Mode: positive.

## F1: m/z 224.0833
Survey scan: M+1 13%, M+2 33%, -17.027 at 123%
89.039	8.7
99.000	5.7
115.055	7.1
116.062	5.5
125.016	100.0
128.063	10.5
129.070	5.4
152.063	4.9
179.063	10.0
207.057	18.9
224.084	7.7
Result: Formula C12H14ClNO, ion [M+H]+. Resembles Norketamine (NC1(c2ccccc2Cl)CCCCC1=O) but not peak for peak; possibly an isomer. Compound class: Benzenoids / Benzene and substituted derivatives. Eluted at 257 s. CE 53.
Assigned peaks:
  115.055 = C9H7+
  125.016 = C7H6Cl+
  128.063 = C10H8+•
  129.070 = C10H9+
  179.063 = C11H12Cl+
  207.057 = C12H12ClO+
  224.084 = precursor

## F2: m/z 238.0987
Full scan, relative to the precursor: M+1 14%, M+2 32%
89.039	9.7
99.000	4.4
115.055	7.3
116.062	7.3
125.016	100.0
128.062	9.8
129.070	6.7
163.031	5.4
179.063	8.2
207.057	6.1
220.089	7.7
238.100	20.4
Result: Neutral formula C13H16ClNO ([M+H]+); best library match Ketamine, SMILES CNC1(c2ccccc2Cl)CCCCC1=O. Regioisomers cannot be ruled out by MS2. Compound class: Benzenoids > Benzene and substituted derivatives. Eluted at 273 s. CE 53.
Assigned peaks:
  89.039 = C7H5+
  99.000 = C5H4Cl+
  115.055 = C9H7+
  125.016 = C7H6Cl+ chlorobenzyl
  129.070 = C10H9+
  163.031 = C10H8Cl+
  238.100 = precursor

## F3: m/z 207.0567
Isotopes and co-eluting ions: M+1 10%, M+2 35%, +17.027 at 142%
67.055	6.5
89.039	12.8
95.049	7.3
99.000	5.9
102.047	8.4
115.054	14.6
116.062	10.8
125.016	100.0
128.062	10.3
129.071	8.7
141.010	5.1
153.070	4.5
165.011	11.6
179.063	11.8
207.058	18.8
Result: Composition C12H12ClO+; not identified further. Eluted at 260 s. CE 53.
Assigned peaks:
  67.055 = C5H7+
  89.039 = C7H5+
  95.049 = C6H7O+
  99.000 = C5H4Cl+
  115.054 = C9H7+
  116.062 = C9H8+•
  125.016 = C7H6Cl+
  128.062 = C10H8+•
  129.071 = C10H9+
  141.010 = C7H6ClO+
  153.070 = C12H9+
  165.011 = C9H6ClO+
  179.063 = C11H12Cl+
  207.058 = precursor

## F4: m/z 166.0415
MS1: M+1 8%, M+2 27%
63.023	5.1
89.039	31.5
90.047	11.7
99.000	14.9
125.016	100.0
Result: Composition C9H9ClN+; not identified further. Class: Benzene and substituted derivatives. Eluted at 263 s. CE 53.
Assigned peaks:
  63.023 = C5H3+
  89.039 = C7H5+
  90.047 = C7H6+•
  99.000 = C5H4Cl+
  125.016 = C7H6Cl+

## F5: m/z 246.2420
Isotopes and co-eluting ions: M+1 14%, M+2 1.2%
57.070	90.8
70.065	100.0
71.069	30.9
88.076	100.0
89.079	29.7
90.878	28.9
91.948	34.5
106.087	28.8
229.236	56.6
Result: Composition C14H32NO2+; not identified further. Eluted at 274 s. CE 53.
Assigned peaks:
  57.070 = C4H9+

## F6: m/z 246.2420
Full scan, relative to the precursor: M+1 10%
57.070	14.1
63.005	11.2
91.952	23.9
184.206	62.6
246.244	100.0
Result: Composition C14H32NO2+; not identified further. Eluted at 267 s. CE 53.
Structure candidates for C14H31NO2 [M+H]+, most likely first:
  2-(12-aminododecoxy)ethanol, NCCCCCCCCCCCCOCCO 12%
  2-[11-(methylamino)undecoxy]ethanol, CNCCCCCCCCCCCOCCO 8%
  2-[3-(nonylamino)propoxy]ethanol, CCCCCCCCCNCCCOCCO 4%
  none of these 76%
Assigned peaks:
  57.070 = C4H9+
  184.206 = C12H26N+
  246.244 = precursor

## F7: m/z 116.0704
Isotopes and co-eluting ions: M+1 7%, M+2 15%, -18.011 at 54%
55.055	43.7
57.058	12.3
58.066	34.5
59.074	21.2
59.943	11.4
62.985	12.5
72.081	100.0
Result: Composition C5H10NO2+; not identified further. Eluted at 267 s. CE 53.
Assigned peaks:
  55.055 = C4H7+
  58.066 = C3H8N+
  72.081 = C4H10N+

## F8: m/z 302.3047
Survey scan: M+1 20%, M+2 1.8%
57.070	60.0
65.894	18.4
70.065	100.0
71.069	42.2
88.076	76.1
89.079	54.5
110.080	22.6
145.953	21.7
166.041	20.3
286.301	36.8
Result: Composition C18H40NO2+; not identified further. Eluted at 260 s. CE 53.
Structure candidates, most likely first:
  2,2'-(Tetradecylimino)diethanol, CCCCCCCCCCCCCCN(CCO)CCO as [M+H]+ 17%
  stearic acid, CCCCCCCCCCCCCCCCCC(=O)O as [M+NH4]+ 6%
  none of these 77%
Assigned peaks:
  57.070 = C4H9+
  70.065 = C4H8N+
  88.076 = C4H10NO+

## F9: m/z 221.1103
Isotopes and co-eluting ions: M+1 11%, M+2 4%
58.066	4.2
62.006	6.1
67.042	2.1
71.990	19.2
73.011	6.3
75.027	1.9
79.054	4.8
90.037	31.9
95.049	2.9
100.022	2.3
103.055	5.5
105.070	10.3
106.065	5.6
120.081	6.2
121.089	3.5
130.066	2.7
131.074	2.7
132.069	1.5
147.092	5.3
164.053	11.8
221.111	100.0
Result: Putatively Xylazine (C12H16N2S, [M+H]+): Cc1cccc(C)c1NC1=NCCCS1 A positional isomer or stereoisomer could give the same spectrum. Eluted at 266 s. CE 53.
Assigned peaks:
  58.066 = C3H8N+
  62.006 = CH4NS+
  71.990 = C2H2NS+
  73.011 = C3H5S+
  75.027 = C3H7S+
  90.037 = C3H8NS+
  100.022 = C4H6NS+
  103.055 = C8H7+
  105.070 = C8H9+
  106.065 = C7H8N+
  120.081 = C8H10N+
  121.089 = C8H11N+•
  130.066 = C9H8N+
  147.092 = C9H11N2+
  164.053 = C9H10NS+
  221.111 = precursor

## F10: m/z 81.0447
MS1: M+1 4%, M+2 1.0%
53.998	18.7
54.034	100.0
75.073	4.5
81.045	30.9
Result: Composition C4H5N2+; not identified further. Eluted at 277 s. CE 53.
Structure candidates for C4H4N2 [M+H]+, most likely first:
  Pyrimidine, c1cncnc1 7%
  Pyrazine, c1cnccn1 7%
  none of these 86%
Assigned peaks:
  54.034 = C3H4N+
  81.045 = precursor

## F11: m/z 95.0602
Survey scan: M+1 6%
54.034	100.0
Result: Composition C5H7N2+; not identified further. Eluted at 256 s. CE 53.
Assigned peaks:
  54.034 = C3H4N+

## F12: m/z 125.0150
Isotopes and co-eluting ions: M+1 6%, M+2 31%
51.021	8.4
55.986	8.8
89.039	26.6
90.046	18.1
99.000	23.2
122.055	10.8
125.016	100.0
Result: Composition C7H6Cl+; not identified further. Eluted at 260 s. CE 53.
Assigned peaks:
  89.039 = C7H5+
  90.046 = C7H6+•
  99.000 = C5H4Cl+
  125.016 = precursor

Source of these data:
Sample origin: Rattus norvegicus
Mass spectrometer: Thermo Q Exactive Orbitrap
Time: 3 weeks treatment
Material: serum
Treatment: vehicle (saline)
Health: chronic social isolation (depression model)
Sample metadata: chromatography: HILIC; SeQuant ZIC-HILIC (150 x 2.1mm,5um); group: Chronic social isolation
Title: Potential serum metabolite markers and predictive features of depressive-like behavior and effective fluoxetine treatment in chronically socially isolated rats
